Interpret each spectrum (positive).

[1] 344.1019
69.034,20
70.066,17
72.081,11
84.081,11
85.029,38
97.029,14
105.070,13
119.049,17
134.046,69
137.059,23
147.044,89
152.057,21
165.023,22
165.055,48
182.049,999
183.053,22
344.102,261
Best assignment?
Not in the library, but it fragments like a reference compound (CSc1nc(N)c2ncn(C3OC(CO)C(O)C3O)c2n1) offset by +30.0106 = +CH2O. That gives C12H17N5O5S ([M+H]+). The formula is firmer than the structure. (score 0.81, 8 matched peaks). Energy setting: 27.5.
Assigned peaks: 344.102 C12H18N5O5S+ precursor | 182.049 C6H8N5S+ | 165.055 C9H9O3+ | 165.023 C6H5N4S+ | 137.059 C8H9O2+ | 134.046 C5H4N5+ | 85.029 C4H5O2+ | 69.034 C4H5O+

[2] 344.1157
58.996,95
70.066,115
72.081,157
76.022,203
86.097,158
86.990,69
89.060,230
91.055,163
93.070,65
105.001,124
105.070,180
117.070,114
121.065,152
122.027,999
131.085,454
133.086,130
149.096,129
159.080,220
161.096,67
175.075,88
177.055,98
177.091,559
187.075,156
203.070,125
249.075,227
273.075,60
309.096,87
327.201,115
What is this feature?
Ion C15H22NO6S+, likely [M+H]+ of C15H21NO6S; structure open. Class: Carboxylic acids and derivatives. Energy setting: 27.5.
Assigned peaks: 249.075 C13H13O5+ (loss of C2H9NOS) | 203.070 C12H11O3+ | 187.075 C12H11O2+ | 177.091 C11H13O2+ | 177.055 C10H9O3+ | 175.075 C11H11O2+ | 161.096 C11H13O+ | 159.080 C11H11O+ | 149.096 C10H13O+ | 133.086 C6H13O3+ | 131.085 C10H11+ | 122.027 C3H8NO2S+ | 121.065 C8H9O+ | 117.070 C9H9+ | 105.070 C8H9+ | 105.001 C3H5O2S+ | 93.070 C7H9+ | 91.055 C7H7+ | 89.060 C4H9O2+ | 86.990 C3H3OS+ | 86.097 C5H12N+ | 76.022 C2H6NS+ | 72.081 C4H10N+ | 70.066 C4H8N+ | 58.996 C2H3S+

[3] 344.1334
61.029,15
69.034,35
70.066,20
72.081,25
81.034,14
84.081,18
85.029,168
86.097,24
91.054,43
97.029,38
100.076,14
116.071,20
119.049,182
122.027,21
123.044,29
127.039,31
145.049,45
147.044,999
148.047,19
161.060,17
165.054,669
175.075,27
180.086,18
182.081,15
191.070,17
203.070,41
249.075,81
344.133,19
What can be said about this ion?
Ion C15H22NO8+, likely [M+NH4]+ of C15H18O8; structure open. Class: Organooxygen compounds. Energy setting: 27.5.
Assigned peaks: 344.133 C15H22NO8+ precursor | 249.075 C13H13O5+ (loss of C2H9NO3) | 203.070 C12H11O3+ | 165.054 C9H9O3+ | 147.044 C9H7O2+ | 145.049 C6H9O4+ | 119.049 C8H7O+ | 91.054 C7H7+ | 85.029 C4H5O2+
Candidates for C15H18O8 [M+NH4]+, with the chance of each: 0.30 O=C(O)C=Cc1ccc(OC2OC(CO)C(O)C(O)C2O)cc1 | 0.08 Coumaroyl Hexoside, O=C(C=Cc1ccc(O)cc1)OC1OC(CO)C(O)C(O)C1O | 0.05 O=C(O)C=Cc1ccccc1OC1OC(CO)C(O)C(O)C1O | 0.57 other

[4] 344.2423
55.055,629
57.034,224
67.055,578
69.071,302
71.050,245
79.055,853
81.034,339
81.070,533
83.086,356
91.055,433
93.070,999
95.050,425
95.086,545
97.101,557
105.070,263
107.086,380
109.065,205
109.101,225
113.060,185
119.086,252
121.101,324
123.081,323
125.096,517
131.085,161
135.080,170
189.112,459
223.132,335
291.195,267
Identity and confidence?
Ion C18H34NO5+, likely [M+NH4]+ of C18H30O5; structure open. Energy setting: 27.5.
Assigned peaks: 291.195 C18H27O3+ (loss of 2 H2O + NH3) | 189.112 C9H17O4+ | 135.080 C9H11O+ | 131.085 C10H11+ | 125.096 C8H13O+ | 123.081 C8H11O+ | 121.101 C9H13+ | 119.086 C9H11+ | 113.060 C6H9O2+ | 109.101 C8H13+ | 109.065 C7H9O+ | 107.086 C8H11+ | 105.070 C8H9+ | 97.101 C7H13+ | 95.086 C7H11+ | 95.050 C6H7O+ | 93.070 C7H9+ | 91.055 C7H7+ | 83.086 C6H11+ | 81.070 C6H9+ | 81.034 C5H5O+ | 79.055 C6H7+ | 71.050 C4H7O+ | 69.071 C5H9+ | 67.055 C5H7+ | 57.034 C3H5O+ | 55.055 C4H7+

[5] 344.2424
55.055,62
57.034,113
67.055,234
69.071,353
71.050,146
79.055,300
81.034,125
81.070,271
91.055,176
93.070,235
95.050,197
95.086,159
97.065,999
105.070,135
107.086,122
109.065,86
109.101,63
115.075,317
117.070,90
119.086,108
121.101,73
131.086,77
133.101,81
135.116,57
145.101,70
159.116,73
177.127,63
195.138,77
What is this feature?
Ion C18H34NO5+, likely [M+NH4]+ of C18H30O5; structure open. Energy setting: 27.5.
Assigned peaks: 195.138 C12H19O2+ | 177.127 C12H17O+ | 159.116 C12H15+ | 145.101 C11H13+ | 135.116 C10H15+ | 133.101 C10H13+ | 131.086 C10H11+ | 121.101 C9H13+ | 119.086 C9H11+ | 117.070 C9H9+ | 115.075 C6H11O2+ | 109.101 C8H13+ | 109.065 C7H9O+ | 107.086 C8H11+ | 105.070 C8H9+ | 97.065 C6H9O+ | 95.086 C7H11+ | 95.050 C6H7O+ | 93.070 C7H9+ | 91.055 C7H7+ | 81.070 C6H9+ | 81.034 C5H5O+ | 79.055 C6H7+ | 71.050 C4H7O+ | 69.071 C5H9+ | 67.055 C5H7+ | 57.034 C3H5O+ | 55.055 C4H7+

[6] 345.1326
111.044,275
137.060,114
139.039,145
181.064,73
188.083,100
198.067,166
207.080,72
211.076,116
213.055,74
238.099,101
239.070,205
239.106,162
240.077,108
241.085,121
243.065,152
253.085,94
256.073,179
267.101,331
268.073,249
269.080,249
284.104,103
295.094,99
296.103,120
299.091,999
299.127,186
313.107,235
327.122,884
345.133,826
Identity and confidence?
Ion C19H21O6+, likely [M+H]+ of C19H20O6; structure open. Class: 2-arylbenzofuran flavonoids. Energy setting: 27.5.
Assigned peaks: 345.133 C19H21O6+ precursor | 327.122 C19H19O5+ (loss of H2O) | 313.107 C18H17O5+ (loss of CH4O) | 299.091 C17H15O5+ (loss of C2H6O) | 296.103 C18H16O4+• | 284.104 C17H16O4+• | 269.080 C16H13O4+ (loss of C3H8O2) | 268.073 C16H12O4+• | 267.101 C17H15O3+ (loss of C2H6O3) | 256.073 C15H12O4+• | 243.065 C14H11O4+ | 239.106 C16H15O2+ | 239.070 C15H11O3+ | 238.099 C16H14O2+• | 213.055 C13H9O3+ | 211.076 C14H11O2+ | 207.080 C15H11O+ | 198.067 C13H10O2+• | 188.083 C12H12O2+• | 181.064 C13H9O+ | 139.039 C7H7O3+ | 137.060 C8H9O2+ | 111.044 C6H7O2+

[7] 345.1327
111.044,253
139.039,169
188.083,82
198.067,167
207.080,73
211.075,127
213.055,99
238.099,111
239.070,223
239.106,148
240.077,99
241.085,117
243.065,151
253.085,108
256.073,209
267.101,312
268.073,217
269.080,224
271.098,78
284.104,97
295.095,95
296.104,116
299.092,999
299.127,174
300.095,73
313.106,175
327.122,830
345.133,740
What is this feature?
Ion C19H21O6+, likely [M+H]+ of C19H20O6; structure open. Class: 2-arylbenzofuran flavonoids. Energy setting: 27.5.
Assigned peaks: 345.133 C19H21O6+ precursor | 327.122 C19H19O5+ (loss of H2O) | 299.092 C17H15O5+ (loss of C2H6O) | 296.104 C18H16O4+• | 269.080 C16H13O4+ (loss of C3H8O2) | 268.073 C16H12O4+• | 267.101 C17H15O3+ (loss of C2H6O3) | 256.073 C15H12O4+• | 253.085 C16H13O3+ (loss of C3H8O3) | 243.065 C14H11O4+ | 239.070 C15H11O3+ | 238.099 C16H14O2+• | 213.055 C13H9O3+ | 211.075 C14H11O2+ | 207.080 C15H11O+ | 198.067 C13H10O2+• | 139.039 C7H7O3+ | 111.044 C6H7O2+

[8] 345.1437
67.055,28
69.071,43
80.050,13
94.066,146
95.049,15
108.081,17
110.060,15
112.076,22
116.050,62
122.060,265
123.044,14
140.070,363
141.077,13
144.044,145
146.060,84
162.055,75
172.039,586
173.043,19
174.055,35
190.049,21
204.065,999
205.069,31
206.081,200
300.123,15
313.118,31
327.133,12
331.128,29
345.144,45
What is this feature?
Ion C18H21N2O5+; neutral C18H20N2O5, RDBE 10; structure open. Energy setting: 27.5.
Assigned peaks: 345.144 C18H21N2O5+ precursor | 206.081 C11H12NO3+ | 204.065 C11H10NO3+ | 172.039 C10H6NO2+ | 162.055 C9H8NO2+ | 146.060 C9H8NO+ | 144.044 C9H6NO+ | 140.070 C7H10NO2+ | 122.060 C7H8NO+ | 116.050 C8H6N+ | 94.066 C6H8N+ | 69.071 C5H9+

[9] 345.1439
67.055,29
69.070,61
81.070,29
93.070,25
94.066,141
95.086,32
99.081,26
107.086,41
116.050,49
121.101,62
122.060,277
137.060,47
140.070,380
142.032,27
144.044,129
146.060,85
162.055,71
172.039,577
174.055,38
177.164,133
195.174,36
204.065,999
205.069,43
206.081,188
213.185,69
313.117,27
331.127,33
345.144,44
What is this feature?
Ion C18H21N2O5+; neutral C18H20N2O5, RDBE 10; structure open. Energy setting: 27.5.
Assigned peaks: 345.144 C18H21N2O5+ precursor | 206.081 C11H12NO3+ | 204.065 C11H10NO3+ | 172.039 C10H6NO2+ | 162.055 C9H8NO2+ | 146.060 C9H8NO+ | 144.044 C9H6NO+ | 140.070 C7H10NO2+ | 137.060 C8H9O2+ | 122.060 C7H8NO+ | 121.101 C9H13+ | 116.050 C8H6N+ | 107.086 C8H11+ | 94.066 C6H8N+ | 69.070 C5H9+

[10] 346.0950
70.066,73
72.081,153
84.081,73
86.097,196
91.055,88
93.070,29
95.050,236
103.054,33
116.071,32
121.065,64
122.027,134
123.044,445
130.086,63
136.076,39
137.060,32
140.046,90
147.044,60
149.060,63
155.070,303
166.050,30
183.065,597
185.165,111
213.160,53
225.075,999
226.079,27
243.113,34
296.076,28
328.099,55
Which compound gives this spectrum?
Ion C14H20NO7S+, likely [M+H]+ of C14H19NO7S; structure open. Energy setting: 27.5.
Assigned peaks: 225.075 C11H13O5+ | 183.065 C9H11O4+ | 155.070 C8H11O3+ | 149.060 C9H9O2+ | 147.044 C9H7O2+ | 130.086 C6H12NO2+ | 123.044 C7H7O2+ | 122.027 C3H8NO2S+ | 121.065 C8H9O+ | 95.050 C6H7O+ | 91.055 C7H7+ | 86.097 C5H12N+ | 84.081 C5H10N+ | 72.081 C4H10N+ | 70.066 C4H8N+
Candidates for C14H19NO7S [M+H]+, with the chance of each: 0.19 COc1cc(C(CC(=O)O)SCC(N)C(=O)O)cc(OC)c1O (in silico) | 0.81 other

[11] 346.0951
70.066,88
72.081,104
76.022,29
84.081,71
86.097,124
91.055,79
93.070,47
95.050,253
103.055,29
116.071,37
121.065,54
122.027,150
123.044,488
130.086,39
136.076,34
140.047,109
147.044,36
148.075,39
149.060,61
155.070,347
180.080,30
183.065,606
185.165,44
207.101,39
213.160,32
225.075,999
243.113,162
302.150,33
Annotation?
Ion C14H20NO7S+, likely [M+H]+ of C14H19NO7S; structure open. Energy setting: 27.5.
Assigned peaks: 225.075 C11H13O5+ | 183.065 C9H11O4+ | 155.070 C8H11O3+ | 149.060 C9H9O2+ | 140.047 C7H8O3+• | 123.044 C7H7O2+ | 122.027 C3H8NO2S+ | 121.065 C8H9O+ | 95.050 C6H7O+ | 93.070 C7H9+ | 91.055 C7H7+ | 86.097 C5H12N+ | 84.081 C5H10N+ | 72.081 C4H10N+ | 70.066 C4H8N+
Candidates for C14H19NO7S [M+H]+, with the chance of each: 0.19 COc1cc(C(CC(=O)O)SCC(N)C(=O)O)cc(OC)c1O (in silico) | 0.81 other

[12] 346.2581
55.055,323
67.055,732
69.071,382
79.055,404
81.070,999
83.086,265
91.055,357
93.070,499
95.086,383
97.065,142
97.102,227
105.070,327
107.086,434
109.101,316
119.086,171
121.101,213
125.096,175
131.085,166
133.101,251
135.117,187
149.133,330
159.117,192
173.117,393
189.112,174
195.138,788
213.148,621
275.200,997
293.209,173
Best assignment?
Ion C18H36NO5+, likely [M+NH4]+ of C18H32O5; structure open. Class: Fatty Acyls. Energy setting: 27.5.
Assigned peaks: 275.200 C18H27O2+ (loss of H9NO3) | 213.148 C12H21O3+ | 189.112 C9H17O4+ | 173.117 C9H17O3+ | 159.117 C12H15+ | 149.133 C11H17+ | 135.117 C10H15+ | 133.101 C10H13+ | 131.085 C10H11+ | 125.096 C8H13O+ | 121.101 C9H13+ | 119.086 C9H11+ | 109.101 C8H13+ | 107.086 C8H11+ | 105.070 C8H9+ | 97.102 C7H13+ | 97.065 C6H9O+ | 95.086 C7H11+ | 93.070 C7H9+ | 91.055 C7H7+ | 83.086 C6H11+ | 81.070 C6H9+ | 79.055 C6H7+ | 69.071 C5H9+ | 67.055 C5H7+ | 55.055 C4H7+

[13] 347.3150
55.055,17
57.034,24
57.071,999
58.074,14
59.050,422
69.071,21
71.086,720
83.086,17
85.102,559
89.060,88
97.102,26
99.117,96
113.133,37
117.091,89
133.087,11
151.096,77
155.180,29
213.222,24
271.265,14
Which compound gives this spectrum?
Ion C20H43O4+, likely [M+H]+ of C20H42O4; structure open. Class: Organooxygen compounds. Energy setting: 27.5.
Assigned peaks: 151.096 C6H15O4+ | 117.091 C6H13O2+ | 99.117 C7H15+ | 85.102 C6H13+ | 71.086 C5H11+ | 59.050 C3H7O+ | 57.071 C4H9+

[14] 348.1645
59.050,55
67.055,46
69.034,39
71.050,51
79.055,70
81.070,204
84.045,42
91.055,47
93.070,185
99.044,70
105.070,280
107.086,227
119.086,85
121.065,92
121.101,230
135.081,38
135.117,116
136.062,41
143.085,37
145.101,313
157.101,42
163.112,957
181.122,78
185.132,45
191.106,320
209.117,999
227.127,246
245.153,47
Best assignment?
Ion C15H26NO8+, likely [M+NH4]+ of C15H22O8; structure open. Energy setting: 27.5.
Assigned peaks: 227.127 C12H19O4+ | 209.117 C12H17O3+ | 191.106 C12H15O2+ | 185.132 C14H17+ | 181.122 C11H17O2+ | 163.112 C11H15O+ | 157.101 C12H13+ | 145.101 C11H13+ | 135.117 C10H15+ | 121.101 C9H13+ | 121.065 C8H9O+ | 119.086 C9H11+ | 107.086 C8H11+ | 105.070 C8H9+ | 99.044 C5H7O2+ | 93.070 C7H9+ | 91.055 C7H7+ | 81.070 C6H9+ | 79.055 C6H7+ | 71.050 C4H7O+ | 67.055 C5H7+ | 59.050 C3H7O+

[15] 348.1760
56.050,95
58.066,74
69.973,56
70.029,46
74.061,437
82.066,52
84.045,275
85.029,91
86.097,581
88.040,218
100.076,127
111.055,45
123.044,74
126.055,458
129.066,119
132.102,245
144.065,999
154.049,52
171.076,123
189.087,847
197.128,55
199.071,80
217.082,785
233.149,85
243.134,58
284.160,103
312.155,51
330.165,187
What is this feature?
Ion C14H26N3O7+, likely [M+H]+ of C14H25N3O7; structure open. Energy setting: 27.5.
Assigned peaks: 330.165 C14H24N3O6+ (loss of H2O) | 312.155 C14H22N3O5+ (loss of 2 H2O) | 284.160 C13H22N3O4+ (loss of CH2O2 + H2O) | 243.134 C11H19N2O4+ | 233.149 C10H21N2O4+ | 217.082 C8H13N2O5+ | 199.071 C8H11N2O4+ | 197.128 C10H17N2O2+ | 189.087 C7H13N2O4+ | 171.076 C7H11N2O3+ | 154.049 C7H8NO3+ | 144.065 C6H10NO3+ | 132.102 C6H14NO2+ | 129.066 C5H9N2O2+ | 126.055 C6H8NO2+ | 123.044 C7H7O2+ | 111.055 C5H7N2O+ | 100.076 C5H10NO+ | 88.040 C3H6NO2+ | 86.097 C5H12N+ | 85.029 C4H5O2+ | 84.045 C4H6NO+ | 82.066 C5H8N+ | 74.061 C3H8NO+ | 70.029 C3H4NO+ | 58.066 C3H8N+ | 56.050 C3H6N+
Candidates for C14H25N3O7 [M+H]+, with the chance of each: 0.10 Asp-Thr-Leu, CC(C)CC(NC(=O)C(NC(=O)C(N)CC(=O)O)C(C)O)C(=O)O | 0.08 Asp-Thr-Ile, CCC(C)C(NC(=O)C(NC(=O)C(N)CC(=O)O)C(C)O)C(=O)O | 0.82 other

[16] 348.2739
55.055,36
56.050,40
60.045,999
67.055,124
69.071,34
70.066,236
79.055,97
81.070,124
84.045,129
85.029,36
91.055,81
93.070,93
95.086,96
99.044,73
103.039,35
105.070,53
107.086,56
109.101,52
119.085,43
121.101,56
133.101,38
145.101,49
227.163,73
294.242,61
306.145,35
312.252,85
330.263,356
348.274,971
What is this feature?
Ion C18H38NO5+, likely [M+H]+ of C18H37NO5; structure open. Energy setting: 27.5.
Assigned peaks: 348.274 C18H38NO5+ precursor | 330.263 C18H36NO4+ (loss of H2O) | 294.242 C18H32NO2+ (loss of 3 H2O) | 145.101 C11H13+ | 121.101 C9H13+ | 119.085 C9H11+ | 109.101 C8H13+ | 107.086 C8H11+ | 105.070 C8H9+ | 99.044 C5H7O2+ | 95.086 C7H11+ | 93.070 C7H9+ | 91.055 C7H7+ | 84.045 C4H6NO+ | 81.070 C6H9+ | 79.055 C6H7+ | 70.066 C4H8N+ | 67.055 C5H7+ | 60.045 C2H6NO+ | 56.050 C3H6N+

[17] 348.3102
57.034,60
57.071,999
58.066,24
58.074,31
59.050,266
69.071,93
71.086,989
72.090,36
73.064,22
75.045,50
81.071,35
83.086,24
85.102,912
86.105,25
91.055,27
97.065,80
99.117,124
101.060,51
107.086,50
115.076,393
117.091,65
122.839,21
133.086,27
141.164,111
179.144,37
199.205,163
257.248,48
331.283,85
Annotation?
Ion C19H42NO4+, likely [M+NH4]+ of C19H38O4; structure open. Energy setting: 27.5.
Assigned peaks: 257.248 C16H33O2+ (loss of C3H9NO2) | 199.205 C13H27O+ | 141.164 C10H21+ | 117.091 C6H13O2+ | 115.076 C6H11O2+ | 107.086 C8H11+ | 101.060 C5H9O2+ | 99.117 C7H15+ | 97.065 C6H9O+ | 85.102 C6H13+ | 75.045 C3H7O2+ | 71.086 C5H11+ | 69.071 C5H9+ | 59.050 C3H7O+ | 57.071 C4H9+ | 57.034 C3H5O+

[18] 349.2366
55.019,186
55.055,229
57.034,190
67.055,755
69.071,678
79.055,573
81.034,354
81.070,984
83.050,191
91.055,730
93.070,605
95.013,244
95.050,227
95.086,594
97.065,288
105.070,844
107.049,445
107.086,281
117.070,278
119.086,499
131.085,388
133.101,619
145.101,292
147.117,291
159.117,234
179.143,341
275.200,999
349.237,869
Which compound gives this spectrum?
Ion formula C21H33O4+; adduct and structure open. Energy setting: 27.5.
Assigned peaks: 349.237 C21H33O4+ precursor | 275.200 C18H27O2+ (loss of C3H6O2) | 179.143 C12H19O+ | 159.117 C12H15+ | 147.117 C11H15+ | 145.101 C11H13+ | 133.101 C10H13+ | 131.085 C10H11+ | 119.086 C9H11+ | 117.070 C9H9+ | 107.086 C8H11+ | 107.049 C7H7O+ | 105.070 C8H9+ | 97.065 C6H9O+ | 95.086 C7H11+ | 95.050 C6H7O+ | 95.013 C5H3O2+ | 93.070 C7H9+ | 91.055 C7H7+ | 83.050 C5H7O+ | 81.070 C6H9+ | 81.034 C5H5O+ | 79.055 C6H7+ | 69.071 C5H9+ | 67.055 C5H7+ | 57.034 C3H5O+ | 55.055 C4H7+ | 55.019 C3H3O+
Candidates for C21H34O5 [M+H-H2O]+, with the chance of each: 0.38 CCC=CCC1C(=O)C=CC1CCCCCCCC(=O)OCC(O)CO | 0.62 other

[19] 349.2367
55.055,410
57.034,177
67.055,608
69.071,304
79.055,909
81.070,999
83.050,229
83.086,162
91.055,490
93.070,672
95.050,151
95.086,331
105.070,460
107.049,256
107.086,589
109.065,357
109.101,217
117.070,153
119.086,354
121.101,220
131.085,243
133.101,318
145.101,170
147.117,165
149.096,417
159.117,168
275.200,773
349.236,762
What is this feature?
Ion formula C21H33O4+; adduct and structure open. Energy setting: 27.5.
Assigned peaks: 349.236 C21H33O4+ precursor | 275.200 C18H27O2+ (loss of C3H6O2) | 159.117 C12H15+ | 149.096 C10H13O+ | 147.117 C11H15+ | 145.101 C11H13+ | 133.101 C10H13+ | 131.085 C10H11+ | 121.101 C9H13+ | 119.086 C9H11+ | 117.070 C9H9+ | 109.101 C8H13+ | 109.065 C7H9O+ | 107.086 C8H11+ | 107.049 C7H7O+ | 105.070 C8H9+ | 95.086 C7H11+ | 95.050 C6H7O+ | 93.070 C7H9+ | 91.055 C7H7+ | 83.086 C6H11+ | 83.050 C5H7O+ | 81.070 C6H9+ | 79.055 C6H7+ | 69.071 C5H9+ | 67.055 C5H7+ | 57.034 C3H5O+ | 55.055 C4H7+
Candidates for C21H34O5 [M+H-H2O]+, with the chance of each: 0.38 CCC=CCC1C(=O)C=CC1CCCCCCCC(=O)OCC(O)CO | 0.62 other

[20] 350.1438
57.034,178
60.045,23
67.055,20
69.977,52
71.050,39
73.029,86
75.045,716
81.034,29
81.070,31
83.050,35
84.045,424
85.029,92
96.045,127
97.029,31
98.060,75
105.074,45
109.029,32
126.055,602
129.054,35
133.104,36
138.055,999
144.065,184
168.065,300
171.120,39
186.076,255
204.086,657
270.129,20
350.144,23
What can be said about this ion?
Ion formula C14H24NO9+; adduct and structure open. Energy setting: 27.5.
Assigned peaks: 350.144 C14H24NO9+ precursor | 204.086 C8H14NO5+ | 186.076 C8H12NO4+ | 168.065 C8H10NO3+ | 144.065 C6H10NO3+ | 138.055 C7H8NO2+ | 126.055 C6H8NO2+ | 98.060 C5H8NO+ | 96.045 C5H6NO+ | 85.029 C4H5O2+ | 84.045 C4H6NO+ | 75.045 C3H7O2+ | 73.029 C3H5O2+ | 57.034 C3H5O+

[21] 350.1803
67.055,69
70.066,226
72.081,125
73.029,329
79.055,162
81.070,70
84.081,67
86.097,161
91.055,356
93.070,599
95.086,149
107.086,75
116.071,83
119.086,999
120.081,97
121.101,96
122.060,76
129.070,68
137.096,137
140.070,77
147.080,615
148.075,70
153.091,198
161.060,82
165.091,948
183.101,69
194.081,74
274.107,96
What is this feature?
Ion formula C15H28NO8+; adduct and structure open. Energy setting: 27.5.
Assigned peaks: 183.101 C10H15O3+ | 165.091 C10H13O2+ | 161.060 C10H9O2+ | 153.091 C9H13O2+ | 147.080 C10H11O+ | 137.096 C9H13O+ | 129.070 C10H9+ | 121.101 C9H13+ | 119.086 C9H11+ | 107.086 C8H11+ | 95.086 C7H11+ | 93.070 C7H9+ | 91.055 C7H7+ | 81.070 C6H9+ | 79.055 C6H7+ | 73.029 C3H5O2+ | 67.055 C5H7+

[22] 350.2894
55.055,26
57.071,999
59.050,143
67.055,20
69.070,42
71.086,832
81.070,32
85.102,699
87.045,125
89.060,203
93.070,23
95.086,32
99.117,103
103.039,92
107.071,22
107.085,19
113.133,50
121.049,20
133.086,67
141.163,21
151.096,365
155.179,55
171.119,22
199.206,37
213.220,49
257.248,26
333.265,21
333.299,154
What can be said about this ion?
Ion C18H40NO5+, likely [M+NH4]+ of C18H36O5; structure open. Energy setting: 27.5.
Assigned peaks: 155.179 C11H23+ | 151.096 C6H15O4+ | 113.133 C8H17+ | 103.039 C4H7O3+ | 99.117 C7H15+ | 87.045 C4H7O2+ | 85.102 C6H13+ | 71.086 C5H11+ | 69.070 C5H9+ | 59.050 C3H7O+ | 57.071 C4H9+

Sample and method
Source given for the study: Pithecellobium dulce
Acquired on: Q Exactive
Study: Reference metabolome of Pithecellobium dulce, several tissues, redundant spectra removed
